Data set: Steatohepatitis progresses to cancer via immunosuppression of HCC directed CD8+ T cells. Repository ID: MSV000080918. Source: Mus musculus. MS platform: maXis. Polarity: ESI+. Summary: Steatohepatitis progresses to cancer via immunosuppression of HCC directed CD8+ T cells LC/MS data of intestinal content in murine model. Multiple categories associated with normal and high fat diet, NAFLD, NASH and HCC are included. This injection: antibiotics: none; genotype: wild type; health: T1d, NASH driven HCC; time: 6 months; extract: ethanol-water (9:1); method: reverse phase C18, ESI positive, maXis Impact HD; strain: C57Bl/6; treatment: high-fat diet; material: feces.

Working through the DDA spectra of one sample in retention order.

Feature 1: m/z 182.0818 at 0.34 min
[182.0811, 95%] "C9H12NO3+ (precursor)";
[166.0593, 4%];
[165.0549, 80%] "C9H9O3+ (NH3 lost)";
[147.0447, 14%] "C9H7O2+ (H2O + NH3 lost)";
[137.0794, 9%];
[136.0766, 100%] "C8H10NO+ (CH2O2 lost)";
[123.0448, 28%] "C7H7O2+ (C2H5NO lost)";
[119.0501, 14%] "C8H7O+ (CH5NO2 lost)";
[91.0563, 4%]
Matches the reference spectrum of Tyrosine. Formula C9H11NO3, ion [M+H]+, structure NC(Cc1ccc(O)cc1)C(=O)O.

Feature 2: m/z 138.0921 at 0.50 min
[121.9945, 3%];
[121.0655, 100%] "C8H9O+ (NH3 lost)";
[121.0404, 14%];
[110.0349, 4%];
[98.9762, 9%];
[94.0427, 5%]
Composition C8H12NO+; not identified further.

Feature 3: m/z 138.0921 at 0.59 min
[138.0902, 20%] "C8H12NO+ (precursor)";
[122.0689, 8%];
[121.0656, 100%] "C8H9O+ (NH3 lost)"
Composition C8H12NO+; not identified further.

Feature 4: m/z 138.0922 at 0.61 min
[138.0920, 16%] "C8H12NO+ (precursor)";
[122.0680, 5%];
[121.0658, 100%] "C8H9O+ (NH3 lost)"
Composition C8H12NO+; not identified further.

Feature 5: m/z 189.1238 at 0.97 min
[189.1240, 100%] "C8H17N2O3+ (precursor)";
[175.1239, 3%];
[171.1108, 8%];
[159.9640, 2%];
[156.1091, 2%];
[143.1182, 52%] "C7H15N2O+ (CH2O2 lost)";
[142.1231, 3%];
[142.0933, 2%];
[132.1017, 40%] "C6H14NO2+ (C2H3NO lost)";
[130.1148, 2%];
[129.1019, 5%] "C6H13N2O+ (C2H4O2 lost)";
[118.0875, 11%] "C5H12NO2+ (C3H5NO lost)";
[104.0543, 2%];
[100.0788, 2%];
[86.0973, 62%] "C5H12N+ (C3H5NO3 lost)";
[75.0593, 3%]
Ion C8H17N2O3+, likely [M+H]+ of C8H16N2O3; structure open. Class: Carboxylic acids and derivatives.
Chance of each structure for C8H16N2O3 [M+H]+: 0.17 Gly-Ile, CCC(C)C(NC(=O)CN)C(=O)O; 0.83 other

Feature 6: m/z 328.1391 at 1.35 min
[328.1431, 12%] "C15H22NO7+ (precursor)";
[326.1808, 6%];
[311.2902, 7%];
[311.1291, 15%];
[310.1286, 100%] "C15H20NO6+ (H2O lost)";
[293.1209, 6%];
[292.1168, 9%];
[264.1241, 9%] "C14H18NO4+ (CH2O2 + H2O lost)";
[246.1142, 5%] "C14H16NO3+ (CH6O4 lost)";
[166.0868, 15%] "C9H12NO2+ (C6H10O5 lost)";
[132.0811, 6%] "C9H10N+ (C6H12O7 lost)";
[120.0806, 10%] "C8H10N+"
Composition C15H22NO7+; not identified further.

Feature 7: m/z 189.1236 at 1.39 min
[189.1239, 100%] "C8H17N2O3+ (precursor)";
[171.1121, 12%];
[144.1198, 7%];
[143.1182, 75%] "C7H15N2O+ (CH2O2 lost)";
[132.1023, 53%] "C6H14NO2+ (C2H3NO lost)";
[118.0884, 6%];
[86.0990, 24%]
Gly-Leu, C8H16N2O3, [M+H]+, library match (level 2). SMILES CC(C)CC(NC(=O)CN)C(=O)O Stereochemistry is not determined.

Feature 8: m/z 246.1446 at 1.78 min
[246.1462, 27%] "C10H20N3O4+ (precursor)";
[229.1191, 18%] "C10H17N2O4+ (NH3 lost)";
[228.1318, 15%];
[228.1208, 12%];
[224.1694, 13%];
[189.1204, 16%];
[175.1187, 20%];
[156.0746, 14%];
[147.1144, 18%];
[143.1166, 22%];
[132.1029, 100%] "C6H14NO2+ (C4H6N2O2 lost)";
[130.0862, 13%] "C6H12NO2+ (C4H8N2O2 lost)";
[129.1020, 16%] "C6H13N2O+ (C4H7NO3 lost)";
[120.0762, 12%] "C3H10N3O2+ (C7H10O2 lost)";
[116.0742, 11%];
[115.0518, 18%];
[110.0739, 26%];
[86.0975, 89%] "C5H12N+ (C5H8N2O4 lost)"
Ion C10H20N3O4+, likely [M+H]+ of C10H19N3O4; structure open.
Chance of each structure for C10H19N3O4 [M+H]+: 0.20 Gly-Gly-Ile, CCC(C)C(NC(=O)CNC(=O)CN)C(=O)O; 0.08 Gly-Gly-Leu, CC(C)CC(NC(=O)CNC(=O)CN)C(=O)O; 0.72 other

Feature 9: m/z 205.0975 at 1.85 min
[205.0973, 25%] "C11H13N2O2+ (precursor)";
[189.0741, 10%];
[188.0710, 100%] "C11H10NO2+ (NH3 lost)";
[170.0606, 3%] "C11H8NO+ (H2O + NH3 lost)";
[159.0922, 7%] "C10H11N2+ (CH2O2 lost)";
[146.0606, 24%] "C9H8NO+ (C2H5NO lost)";
[144.0818, 4%] "C10H10N+ (CH3NO2 lost)";
[118.0664, 5%] "C8H8N+ (C3H5NO2 lost)"
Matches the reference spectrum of Tryptophan. Formula C11H12N2O2, ion [M+H]+, structure NC(Cc1c[nH]c2ccccc12)C(=O)O. The isomer O=C(O)CNCc1c[nH]c2ccccc12 fits about as well.

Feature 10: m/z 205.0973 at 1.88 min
[205.0972, 26%] "C11H13N2O2+ (precursor)";
[189.0741, 9%];
[188.0706, 100%] "C11H10NO2+ (NH3 lost)";
[159.0920, 5%] "C10H11N2+ (CH2O2 lost)";
[146.0607, 22%] "C9H8NO+ (C2H5NO lost)";
[144.0814, 6%] "C10H10N+ (CH3NO2 lost)";
[118.0658, 5%] "C8H8N+ (C3H5NO2 lost)"
[M+H]+ of Tryptophan (C11H12N2O2); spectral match. NC(Cc1c[nH]c2ccccc12)C(=O)O The spectrum does not separate it from O=C(O)CNCc1c[nH]c2ccccc12.

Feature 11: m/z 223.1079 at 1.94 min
[223.1082, 100%] "C11H15N2O3+ (precursor)";
[206.1080, 3%];
[205.0956, 4%];
[178.1060, 4%];
[177.1026, 44%] "C10H13N2O+ (CH2O2 lost)";
[171.1237, 4%];
[167.0916, 5%];
[166.0869, 98%] "C9H12NO2+ (*NC(Cc1ccccc1)C(=O)O)";
[149.0607, 4%] "C9H9O2+ (*C(Cc1ccccc1)C(=O)O)";
[147.1115, 10%];
[143.1187, 4%];
[129.1031, 6%];
[121.0844, 7%];
[120.0813, 100%] "C8H10N+ phenylalanine immonium";
[116.0710, 4%];
[106.0477, 4%];
[86.0971, 8%]
[M+H]+, C11H14N2O3, C(=O)(CN)NC(Cc1ccccc1)C(=O)O, Glycyl-L-phenylalanine [level 2]

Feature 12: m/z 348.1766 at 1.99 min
[348.1776, 48%] "C14H26N3O7+ (precursor)";
[346.2045, 20%];
[330.1665, 12%] "C14H24N3O6+ (H2O lost)";
[329.1823, 13%];
[247.1321, 11%] "C13H17N3O2+•";
[229.1147, 13%];
[218.0867, 10%];
[217.0822, 100%] "C8H13N2O5+ (C6H13NO2 lost)";
[216.0994, 14%] "C8H14N3O4+ (C6H12O3 lost)";
[201.1221, 16%];
[189.0874, 37%] "C7H13N2O4+ (C7H13NO3 lost)";
[183.1140, 20%] "C9H15N2O2+ (C5H11NO5 lost)";
[171.0769, 25%] "C7H11N2O3+ (C7H15NO4 lost)";
[132.1022, 31%] "C6H14NO2+";
[129.0671, 15%] "C5H9N2O2+";
[126.0546, 13%] "C6H8NO2+";
[118.0877, 11%];
[86.0984, 22%]
Ion C14H26N3O7+, likely [M+H]+ of C14H25N3O7; structure open.

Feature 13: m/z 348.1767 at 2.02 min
[348.1772, 80%] "C14H26N3O7+ (precursor)";
[346.1952, 33%];
[330.1647, 28%];
[328.1921, 27%];
[229.1191, 31%] "C10H17N2O4+ (C4H9NO3 lost)";
[218.0863, 28%];
[217.0823, 100%] "C8H13N2O5+ (C6H13NO2 lost)";
[202.1275, 18%];
[201.1246, 33%] "C9H17N2O3+ (C5H9NO4 lost)";
[189.0865, 66%];
[183.1138, 19%] "C9H15N2O2+ (C5H11NO5 lost)";
[171.0761, 24%] "C7H11N2O3+ (C7H15NO4 lost)";
[136.0756, 20%] "C8H10NO+";
[132.1028, 38%] "C6H14NO2+";
[126.0552, 20%] "C6H8NO2+";
[118.0868, 35%] "C5H12NO2+";
[116.0700, 18%] "C5H10NO2+";
[86.0980, 40%]
Ion C14H26N3O7+, likely [M+H]+ of C14H25N3O7; structure open.

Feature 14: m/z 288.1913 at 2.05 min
[288.1904, 31%] "C13H26N3O4+ (precursor)";
[286.1762, 19%];
[229.1546, 11%] "C11H21N2O3+ (C2H5NO lost)";
[201.1241, 10%] "C9H17N2O3+ (C4H9NO lost)";
[189.1231, 17%] "C8H17N2O3+ (C5H9NO lost)";
[175.1198, 10%];
[171.1130, 100%] "C8H15N2O2+ (C5H11NO2 lost)";
[159.0818, 18%] "C11H11O+ (C2H15N3O3 lost)";
[155.0822, 16%] "C7H11N2O2+ (C6H15NO2 lost)";
[144.1202, 9%];
[143.1180, 81%] "C7H15N2O+ (C6H11NO3 lost)";
[136.0780, 8%];
[132.1043, 8%];
[128.0863, 10%];
[127.0873, 21%] "C6H11N2O+ (C7H15NO3 lost)";
[118.0873, 17%] "C5H12NO2+ (C8H14N2O2 lost)";
[116.0719, 24%] "C5H10NO2+ (C8H16N2O2 lost)";
[86.0981, 30%]
Ion C13H26N3O4+, likely [M+H]+ of C13H25N3O4; structure open.
Chance of each structure for C13H25N3O4 [M+H]+: 0.06 Gly-Leu-Val, CC(C)CC(NC(=O)CN)C(=O)NC(C(=O)O)C(C)C; 0.04 Gly-Ile-Val, CCC(C)C(NC(=O)CN)C(=O)NC(C(=O)O)C(C)C; 0.90 other

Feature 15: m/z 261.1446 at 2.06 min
[261.1446, 100%] "C11H21N2O5+ (precursor)";
[251.1513, 2%];
[245.1209, 3%];
[245.0898, 3%];
[244.1176, 12%] "C11H18NO5+ (NH3 lost)";
[198.1125, 10%] "C10H16NO3+ (CH5NO2 lost)";
[189.1230, 2%];
[150.0579, 3%];
[147.1145, 2%];
[142.0508, 2%] "C6H8NO3+ (C5H13NO2 lost)";
[136.0759, 2%];
[133.1066, 3%];
[132.1025, 61%] "C6H14NO2+ (C5H7NO3 lost)";
[130.0518, 8%];
[120.0816, 3%];
[86.0986, 31%];
[84.0459, 11%]
[M+H]+, C11H20N2O5, CC(C)CC(NC(=O)CCC(N)C(=O)O)C(=O)O, gamma-Glutamylleucine [level 2] Stereochemistry is not determined.

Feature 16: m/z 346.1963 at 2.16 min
[346.1960, 37%] "C15H28N3O6+ (precursor)";
[344.1824, 44%];
[327.1786, 8%];
[247.1267, 18%];
[230.1216, 11%];
[229.1548, 10%] "C11H21N2O3+ (C4H7NO3 lost)";
[229.1185, 100%] "C10H17N2O4+ (C5H11NO2 lost)";
[227.1760, 14%] "C12H23N2O2+ (C3H5NO4 lost)";
[213.0879, 12%] "C9H13N2O4+ (C6H15NO2 lost)";
[201.1236, 43%] "C9H17N2O3+ (C6H11NO3 lost)";
[199.1831, 9%];
[185.0904, 8%];
[183.1120, 12%];
[175.1094, 10%];
[143.1178, 11%] "C7H15N2O+";
[118.0868, 13%] "C5H12NO2+";
[116.0703, 8%] "C5H10NO2+";
[86.0988, 24%]
Ion C15H28N3O6+, likely [M+H]+ of C15H27N3O6; structure open.

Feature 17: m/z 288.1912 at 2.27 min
[288.1919, 17%] "C13H26N3O4+ (precursor)";
[286.6876, 4%];
[244.1644, 5%];
[231.1711, 4%];
[172.1126, 5%] "C12H14N+ (CH12N2O4 lost)";
[171.1140, 65%] "C8H15N2O2+ (C5H11NO2 lost)";
[157.0989, 9%];
[156.0781, 5%] "C6H10N3O2+ (C7H16O2 lost)";
[144.1230, 7%];
[143.1190, 100%] "C7H15N2O+ (C6H11NO3 lost)";
[130.0872, 6%] "C6H12NO2+ (C7H14N2O2 lost)";
[129.1014, 8%];
[118.0847, 8%];
[117.0758, 4%];
[116.0725, 27%];
[110.0728, 4%];
[87.1040, 4%];
[86.0990, 39%]
Ion C13H26N3O4+, likely [M+H]+ of C13H25N3O4; structure open.
Chance of each structure for C13H25N3O4 [M+H]+: 0.17 Gly-Ile-Val, CCC(C)C(NC(=O)CN)C(=O)NC(C(=O)O)C(C)C; 0.09 Gly-Leu-Val, CC(C)CC(NC(=O)CN)C(=O)NC(C(=O)O)C(C)C; 0.03 Gly-Val-Ile, CCC(C)C(NC(=O)C(NC(=O)CN)C(C)C)C(=O)O; 0.71 other

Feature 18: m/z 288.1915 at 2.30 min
[288.1911, 38%] "C13H26N3O4+ (precursor)";
[286.1702, 5%];
[270.1846, 6%];
[175.1124, 8%] "C12H15O+ (CH11N3O3 lost)";
[172.1180, 5%];
[171.1134, 100%] "C8H15N2O2+ (C5H11NO2 lost)";
[158.1017, 7%];
[157.0970, 78%] "C7H13N2O2+ (C6H13NO2 lost)";
[144.1219, 10%];
[143.1185, 85%] "C7H15N2O+ (C6H11NO3 lost)";
[132.1026, 26%] "C6H14NO2+ (C7H12N2O2 lost)";
[130.1051, 9%];
[129.1027, 67%] "C6H13N2O+ (C7H13NO3 lost)";
[118.0878, 12%];
[117.0748, 6%];
[116.0723, 26%];
[86.0984, 38%];
[84.0837, 5%]
Ion C13H26N3O4+, likely [M+H]+ of C13H25N3O4; structure open. Class: Carboxylic acids and derivatives.
Chance of each structure for C13H25N3O4 [M+H]+: 0.16 Gly-Val-Leu, CC(C)CC(NC(=O)C(NC(=O)CN)C(C)C)C(=O)O; 0.11 Gly-Leu-Val, CC(C)CC(NC(=O)CN)C(=O)NC(C(=O)O)C(C)C; 0.09 Gly-Val-Ile, CCC(C)C(NC(=O)C(NC(=O)CN)C(C)C)C(=O)O; 0.07 Gly-Ile-Val, CCC(C)C(NC(=O)CN)C(=O)NC(C(=O)O)C(C)C; 0.57 other

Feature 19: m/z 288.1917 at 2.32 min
[288.1918, 72%] "C13H26N3O4+ (precursor)";
[272.0928, 5%];
[175.1075, 16%] "C7H15N2O3+ (C6H11NO lost)";
[171.1133, 86%] "C8H15N2O2+ (C5H11NO2 lost)";
[158.1000, 9%];
[157.0976, 100%] "C7H13N2O2+ (C6H13NO2 lost)";
[147.1127, 5%] "C6H15N2O2+ (C7H11NO2 lost)";
[144.1250, 11%];
[143.1190, 72%] "C7H15N2O+ (C6H11NO3 lost)";
[132.1024, 49%] "C6H14NO2+ (C7H12N2O2 lost)";
[130.1073, 12%];
[129.1030, 99%] "C6H13N2O+ (C7H13NO3 lost)";
[118.0861, 13%] "C5H12NO2+ (C8H14N2O2 lost)";
[117.0747, 7%];
[116.0720, 24%];
[87.1006, 7%];
[86.0983, 77%];
[84.0844, 6%]
Ion C13H26N3O4+, likely [M+H]+ of C13H25N3O4; structure open.
Chance of each structure for C13H25N3O4 [M+H]+: 0.16 Gly-Val-Leu, CC(C)CC(NC(=O)C(NC(=O)CN)C(C)C)C(=O)O; 0.11 Gly-Leu-Val, CC(C)CC(NC(=O)CN)C(=O)NC(C(=O)O)C(C)C; 0.09 Gly-Val-Ile, CCC(C)C(NC(=O)C(NC(=O)CN)C(C)C)C(=O)O; 0.07 Gly-Ile-Val, CCC(C)C(NC(=O)CN)C(=O)NC(C(=O)O)C(C)C; 0.57 other

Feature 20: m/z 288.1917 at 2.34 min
[288.1915, 77%] "C13H26N3O4+ (precursor)";
[272.0900, 10%];
[270.1845, 8%];
[175.1102, 10%] "C10H13N3+•";
[172.1145, 7%];
[171.1128, 100%] "C8H15N2O2+ (C5H11NO2 lost)";
[158.0986, 9%];
[157.0972, 93%] "C7H13N2O2+ (C6H13NO2 lost)";
[144.1232, 7%];
[143.1189, 97%] "C7H15N2O+ (C6H11NO3 lost)";
[132.1026, 28%] "C6H14NO2+ (C7H12N2O2 lost)";
[130.1063, 6%];
[129.1031, 64%] "C6H13N2O+ (C7H13NO3 lost)";
[120.0819, 11%] "C8H10N+ (C5H16N2O4 lost)";
[118.0857, 19%] "C5H12NO2+ (C8H14N2O2 lost)";
[116.0725, 33%];
[86.0984, 89%];
[84.0840, 9%]
Ion C13H26N3O4+, likely [M+H]+ of C13H25N3O4; structure open.
Chance of each structure for C13H25N3O4 [M+H]+: 0.16 Gly-Val-Leu, CC(C)CC(NC(=O)C(NC(=O)CN)C(C)C)C(=O)O; 0.11 Gly-Leu-Val, CC(C)CC(NC(=O)CN)C(=O)NC(C(=O)O)C(C)C; 0.09 Gly-Val-Ile, CCC(C)C(NC(=O)C(NC(=O)CN)C(C)C)C(=O)O; 0.07 Gly-Ile-Val, CCC(C)C(NC(=O)CN)C(=O)NC(C(=O)O)C(C)C; 0.57 other

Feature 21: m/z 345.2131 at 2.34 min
[345.2143, 64%] "C15H29N4O5+ (precursor)";
[328.1895, 17%];
[327.2053, 12%];
[229.1181, 45%] "C10H17N2O4+ (C5H12N2O lost)";
[228.1355, 58%] "C10H18N3O3+ (C5H11NO2 lost)";
[215.1376, 16%];
[215.1238, 13%];
[214.1190, 100%] "C9H16N3O3+ (C6H13NO2 lost)";
[201.1243, 49%] "C9H17N2O3+ (C6H12N2O2 lost)";
[200.1389, 39%] "C9H18N3O2+ (C6H11NO3 lost)";
[186.1239, 59%] "C8H16N3O2+ (C7H13NO3 lost)";
[183.1134, 18%] "C9H15N2O2+ (C6H14N2O3 lost)";
[169.0968, 18%] "C8H13N2O2+ (C7H16N2O3 lost)";
[141.1043, 26%];
[132.1025, 12%] "C6H14NO2+";
[127.0882, 19%];
[116.0704, 14%] "C5H10NO2+";
[86.0983, 75%]
Ion C15H29N4O5+, likely [M+H]+ of C15H28N4O5; structure open.

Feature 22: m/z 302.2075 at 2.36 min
[302.2081, 25%] "C14H28N3O4+ (precursor)";
[284.1603, 7%];
[244.1676, 6%];
[231.1703, 12%] "C11H23N2O3+ (C3H5NO lost)";
[201.1231, 13%] "C9H17N2O3+ (C5H11NO lost)";
[189.1222, 10%];
[185.1289, 49%] "C9H17N2O2+ (C5H11NO2 lost)";
[172.1150, 8%];
[171.1129, 100%] "C8H15N2O2+ (C6H13NO2 lost)";
[157.1349, 38%] "C8H17N2O+ (C6H11NO3 lost)";
[144.1237, 8%];
[143.1189, 76%] "C7H15N2O+ (C7H13NO3 lost)";
[141.1042, 6%];
[132.1020, 10%] "C6H14NO2+ (C8H14N2O2 lost)";
[129.1031, 11%] "C6H13N2O+ (C8H15NO3 lost)";
[116.0703, 12%] "C5H10NO2+ (C9H18N2O2 lost)";
[110.0722, 11%] "C5H8N3+ (C9H20O4 lost)";
[86.0988, 44%]
Ion C14H28N3O4+, likely [M+H]+ of C14H27N3O4; structure open.
Chance of each structure for C14H27N3O4 [M+H]+: 0.17 Ala-Leu-Val, CC(C)CC(NC(=O)C(C)N)C(=O)NC(C(=O)O)C(C)C; 0.09 Ala-Ile-Val, CCC(C)C(NC(=O)C(C)N)C(=O)NC(C(=O)O)C(C)C; 0.03 Ala-Val-Leu, CC(C)CC(NC(=O)C(NC(=O)C(C)N)C(C)C)C(=O)O; 0.71 other

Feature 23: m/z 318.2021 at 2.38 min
[318.2010, 27%] "C14H28N3O5+ (precursor)";
[316.2159, 17%];
[231.1689, 8%];
[227.1777, 11%];
[205.1157, 6%];
[201.1240, 85%] "C9H17N2O3+ (C5H11NO2 lost)";
[188.1096, 8%];
[187.1075, 81%] "C8H15N2O3+ (C6H13NO2 lost)";
[174.1331, 12%];
[173.1284, 100%] "C8H17N2O2+ (C6H11NO3 lost)";
[171.1137, 10%] "C8H15N2O2+ (C6H13NO3 lost)";
[159.1139, 78%] "C7H15N2O2+ (C7H13NO3 lost)";
[150.0604, 8%];
[132.1040, 7%];
[120.0826, 6%];
[118.0870, 9%] "C5H12NO2+";
[116.0704, 7%] "C5H10NO2+";
[86.0983, 57%]
Ion C14H28N3O5+, likely [M+H]+ of C14H27N3O5; structure open.

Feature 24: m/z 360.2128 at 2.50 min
[360.2119, 57%];
[247.1110, 11%];
[246.1449, 13%] "C10H20N3O4+ (C6H10O2 lost)";
[244.1371, 18%];
[243.1344, 100%] "C11H19N2O4+ (C5H11NO2 lost)";
[229.1509, 12%];
[229.1175, 83%];
[215.1396, 29%] "C10H19N2O3+ (C6H11NO3 lost)";
[201.1237, 37%] "C9H17N2O3+ (C7H13NO3 lost)";
[189.1237, 21%] "C8H17N2O3+ (C8H13NO3 lost)";
[183.1126, 15%] "C9H15N2O2+ (C7H15NO4 lost)";
[175.1125, 11%] "C12H15O+ (C4H15N3O5 lost)";
[171.1124, 13%] "C8H15N2O2+ (C8H15NO4 lost)";
[143.1181, 21%] "C7H15N2O+";
[132.1024, 19%] "C6H14NO2+";
[120.0812, 18%] "C8H10N+";
[116.0719, 14%] "C5H10NO2+";
[86.0987, 96%]
Ion C16H30N3O6+, likely [M+H]+ of C16H29N3O6; structure open.

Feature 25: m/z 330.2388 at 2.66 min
[330.2379, 37%] "C16H32N3O4+ (precursor)";
[328.2233, 33%];
[325.1617, 7%];
[231.1715, 13%] "C11H23N2O3+ (C5H9NO lost)";
[229.1548, 17%] "C11H21N2O3+ (C5H11NO lost)";
[213.1581, 44%];
[201.1235, 36%] "C9H17N2O3+ (C7H15NO lost)";
[200.1469, 11%];
[199.1444, 100%] "C10H19N2O2+ (C6H13NO2 lost)";
[185.1634, 13%];
[173.1278, 33%];
[172.1527, 5%];
[171.1502, 56%] "C9H19N2O+ (C7H13NO3 lost)";
[136.0766, 6%] "C8H10NO+ (C8H22N2O3 lost)";
[132.1028, 9%] "C6H14NO2+ (C10H18N2O2 lost)";
[120.0817, 7%] "C8H10N+";
[116.0713, 14%] "C5H10NO2+";
[86.0983, 24%]
Ion C16H32N3O4+, likely [M+H]+ of C16H31N3O4; structure open.

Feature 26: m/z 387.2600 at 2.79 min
[387.2599, 41%] "C18H35N4O5+ (precursor)";
[385.2458, 36%];
[385.1907, 18%];
[270.1822, 68%] "C13H24N3O3+ (C5H11NO2 lost)";
[231.1712, 23%] "C11H23N2O3+ (C7H12N2O2 lost)";
[229.1535, 23%];
[225.1592, 16%];
[217.1530, 34%];
[216.1444, 12%];
[215.1389, 100%] "C10H19N2O3+ (C8H16N2O2 lost)";
[211.1468, 13%];
[171.1126, 41%] "C8H15N2O2+";
[157.0988, 11%];
[143.1187, 54%] "C7H15N2O+";
[136.0771, 14%];
[129.1030, 37%] "C6H13N2O+";
[116.0707, 37%] "C5H10NO2+";
[86.0986, 53%]
Ion C18H35N4O5+, likely [M+H]+ of C18H34N4O5; structure open.

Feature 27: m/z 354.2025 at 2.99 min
[352.2171, 15%];
[309.1844, 9%];
[243.1354, 9%] "C11H19N2O4+ (C6H9NO lost)";
[240.1429, 11%];
[239.1413, 87%] "C15H17N3+•";
[238.1530, 9%];
[211.1442, 90%] "C11H19N2O2+ (C6H9NO3 lost)";
[201.1206, 9%];
[175.1192, 16%];
[156.0822, 15%];
[147.0458, 10%];
[136.0763, 15%] "C8H10NO+";
[127.0547, 12%] "C10H7+";
[126.0547, 100%] "C6H8NO2+";
[120.0807, 38%] "C8H10N+";
[116.0715, 98%] "C5H10NO2+";
[98.0605, 24%] "C5H8NO+";
[86.0989, 58%]
Ion C17H28N3O5+, likely [M+H]+ of C17H27N3O5; structure open.
Chance of each structure for C17H27N3O5 [M+H]+: 0.12 CCC(C)C(NC(=O)C1CCCN1C=O)C(=O)N1CCCC1C(=O)O (in silico); 0.06 CC(C)CC(NC(=O)C1CCCN1C=O)C(=O)N1CCCC1C(=O)O (in silico); 0.82 other

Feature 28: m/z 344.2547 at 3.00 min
[344.2535, 53%] "C17H34N3O4+ (precursor)";
[342.2376, 56%];
[245.1860, 20%] "C12H25N2O3+ (C5H9NO lost)";
[231.1698, 27%] "C11H23N2O3+ (C6H11NO lost)";
[229.1562, 18%] "C11H21N2O3+ (C6H13NO lost)";
[227.1758, 21%] "C12H23N2O2+ (C5H11NO2 lost)";
[214.1609, 26%];
[213.1597, 100%] "C11H21N2O2+ (C6H13NO2 lost)";
[211.1467, 20%];
[199.1803, 19%] "C11H23N2O+ (C6H11NO3 lost)";
[186.1676, 20%];
[185.1648, 87%] "C10H21N2O+ (C7H13NO3 lost)";
[184.1504, 9%];
[183.1502, 20%] "C10H19N2O+ (C7H15NO3 lost)";
[132.1030, 15%] "C6H14NO2+";
[116.0705, 18%] "C5H10NO2+";
[110.0715, 13%] "C5H8N3+";
[86.0984, 74%]
Ion C17H34N3O4+, likely [M+H]+ of C17H33N3O4; structure open.

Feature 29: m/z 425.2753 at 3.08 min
[425.2762, 100%] "C21H37N4O5+ (precursor)";
[311.2155, 15%];
[310.2122, 51%] "C16H28N3O3+ (C5H9NO2 lost)";
[282.2153, 11%];
[229.1534, 26%];
[215.1278, 14%] "C11H19O4+";
[213.1618, 25%];
[213.1237, 17%] "C10H17N2O3+";
[212.1460, 12%];
[211.1453, 79%] "C11H19N2O2+";
[201.1265, 13%] "C12H15N3+•";
[185.1658, 12%] "C10H21N2O+";
[183.1496, 24%] "C10H19N2O+";
[136.0778, 20%];
[129.1039, 15%];
[120.0803, 25%] "C8H10N+";
[116.0709, 21%] "C5H10NO2+";
[86.0980, 47%]
Ion C21H37N4O5+, likely [M+H]+ of C21H36N4O5; structure open.
Chance of each structure for C21H36N4O5 [M+H]+: 0.09 CC(C)CC(N)C(=O)N1CCCC1C(=O)NC(C(=O)N1CCCC1C(=O)O)C(C)C (in silico); 0.03 CCC(C)C(N)C(=O)N1CCCC1C(=O)NC(C(=O)N1CCCC1C(=O)O)C(C)C (in silico); 0.88 other
